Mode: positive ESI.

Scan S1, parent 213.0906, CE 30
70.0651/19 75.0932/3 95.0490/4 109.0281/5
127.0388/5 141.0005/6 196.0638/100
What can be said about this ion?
Tentative composition C6H17N2O4S+. Estimated probability 0.84. Eluted at 6.4 min.
Chance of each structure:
- MES, O=S(=O)(O)CCN1CCOCC1 as [M+NH4]+ (0.30)
- NCCC(O)CNCCS(=O)(=O)O as [M+H]+ (in silico) (0.05)
- NCCCNCC(O)CS(=O)(=O)O as [M+H]+ (in silico) (0.04)
- NCCN(CCO)CCS(=O)(=O)O as [M+H]+ (in silico) (0.03)
- something else (0.58)
Assigned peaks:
- 196.0638: C6H14NO4S+ (NH3 lost)
- 109.0281: C6H5O2+ (H12N2O2S lost)
- 70.0651: C4H8N+ (C2H9NO4S lost)

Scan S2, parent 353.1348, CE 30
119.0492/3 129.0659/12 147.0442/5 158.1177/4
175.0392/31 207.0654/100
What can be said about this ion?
Likely formula C16H20N2O7 ([M+H]+, ion C16H21N2O7+). Likely class: Carboxylic acids and derivatives. Estimated probability 1.00. Eluted at 6.4 min.
Chance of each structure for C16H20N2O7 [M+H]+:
- COc1cc(C=CC(=O)NC(CCC(N)=O)C(=O)O)cc(OC)c1O (in silico) (0.22)
- something else (0.78)
Assigned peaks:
- 207.0654: C11H11O4+ (C5H10N2O3 lost)
- 175.0392: C10H7O3+ (C6H14N2O4 lost)
- 147.0442: C9H7O2+
- 129.0659: C5H9N2O2+

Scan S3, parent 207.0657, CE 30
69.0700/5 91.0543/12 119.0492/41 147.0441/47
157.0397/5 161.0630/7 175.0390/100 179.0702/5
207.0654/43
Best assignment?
The ion is C11H11O4+. Likely class: Cinnamic acids and derivatives. Estimated probability 1.00. Eluted at 6.4 min.
Assigned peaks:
- 207.0654: C11H11O4+ precursor
- 179.0702: C10H11O3+ (CO lost)
- 175.0390: C10H7O3+ (CH4O lost)
- 147.0441: C9H7O2+ (C2H4O2 lost)
- 119.0492: C8H7O+ (C3H4O3 lost)
- 91.0543: C7H7+ (C4H4O4 lost)

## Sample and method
Species: Arabidopsis thaliana
Acquired on: Thermo Q Exactive HF hybrid Orbitrap
This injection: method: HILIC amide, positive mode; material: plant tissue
Study: Arabidopsis Nit1 knockout metabolomics
Repository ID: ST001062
